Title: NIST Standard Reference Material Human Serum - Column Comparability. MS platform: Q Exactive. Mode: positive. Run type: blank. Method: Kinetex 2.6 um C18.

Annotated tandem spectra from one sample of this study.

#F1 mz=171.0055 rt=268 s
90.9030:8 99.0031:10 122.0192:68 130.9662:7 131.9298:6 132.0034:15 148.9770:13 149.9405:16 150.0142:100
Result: Unknown.

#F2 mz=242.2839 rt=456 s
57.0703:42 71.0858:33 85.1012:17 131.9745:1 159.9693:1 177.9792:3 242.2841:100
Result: The ion is C16H36N+. Class: Organonitrogen compounds.
Fragment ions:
  57.0703: C4H9+
  71.0858: C5H11+
  85.1012: C6H13+
  242.2841: C16H36N+ (precursor)

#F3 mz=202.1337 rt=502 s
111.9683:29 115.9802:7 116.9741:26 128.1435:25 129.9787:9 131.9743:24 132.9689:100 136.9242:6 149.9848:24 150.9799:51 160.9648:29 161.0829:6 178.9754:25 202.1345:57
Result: Unassigned.

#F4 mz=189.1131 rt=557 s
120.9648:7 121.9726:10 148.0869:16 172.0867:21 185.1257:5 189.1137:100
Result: The ion is C10H13N4+.
Fragment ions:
  148.0869: C8H10N3+ loss of C2H3N
  172.0867: C10H10N3+ loss of NH3
  189.1137: C10H13N4+ (precursor)

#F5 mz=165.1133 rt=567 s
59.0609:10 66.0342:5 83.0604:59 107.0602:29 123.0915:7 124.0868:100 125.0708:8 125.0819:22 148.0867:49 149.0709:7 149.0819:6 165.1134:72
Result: The ion is C8H13N4+.
Fragment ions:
  59.0609: C2H7N2+
  66.0342: C4H4N+ loss of C4H9N3
  83.0604: C4H7N2+ loss of C4H6N2
  107.0602: C6H7N2+ loss of C2H6N2
  123.0915: C7H11N2+ loss of CH2N2
  124.0868: C6H10N3+ loss of C2H3N
  125.0819: C5H9N4+ loss of C3H4
  148.0867: C8H10N3+ loss of NH3
  149.0819: C7H9N4+ loss of CH4
  165.1134: C8H13N4+ (precursor)

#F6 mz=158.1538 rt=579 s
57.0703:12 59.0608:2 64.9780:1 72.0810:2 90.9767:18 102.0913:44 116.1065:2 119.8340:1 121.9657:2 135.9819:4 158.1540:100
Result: C9H20NO+; most likely C9H19NO as [M+H]+. No structure assigned.
Structure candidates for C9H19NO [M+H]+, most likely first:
  0.04 3-methyl-N-(2-methylpropyl)butanamide, CC(C)CNC(=O)CC(C)C
  0.04 N,N-dibutylformamide, CCCCN(C=O)CCCC
  0.04 N-(2-methylpropyl)pentanamide, CCCCC(=O)NCC(C)C
  0.88 none of these
Fragment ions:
  57.0703: C4H9+
  102.0913: C5H12NO+ loss of C4H8
  116.1065: C6H14NO+ loss of C3H6
  158.1540: C9H20NO+ (precursor)

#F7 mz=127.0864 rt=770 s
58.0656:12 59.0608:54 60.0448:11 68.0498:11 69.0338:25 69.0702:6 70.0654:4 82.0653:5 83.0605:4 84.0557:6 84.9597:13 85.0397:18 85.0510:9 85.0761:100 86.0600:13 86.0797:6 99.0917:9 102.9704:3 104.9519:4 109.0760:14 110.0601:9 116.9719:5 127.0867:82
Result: The ion is C6H11N2O+.
Fragment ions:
  58.0656: C3H8N+ loss of C3H3NO
  59.0608: C2H7N2+ loss of C4H4O
  60.0448: C2H6NO+ loss of C4H5N
  68.0498: C4H6N+ loss of C2H5NO
  69.0338: C4H5O+ loss of C2H6N2
  69.0702: C5H9+ loss of CH2N2O
  70.0654: C4H8N+ loss of C2H3NO
  82.0653: C5H8N+ loss of CH3NO
  85.0397: C3H5N2O+ loss of C3H6
  85.0761: C4H9N2+ loss of C2H2O
  86.0600: C4H8NO+ loss of C2H3N
  99.0917: C5H11N2+ loss of CO
  109.0760: C6H9N2+ loss of H2O
  110.0601: C6H8NO+ loss of NH3
  127.0867: C6H11N2O+ (precursor)
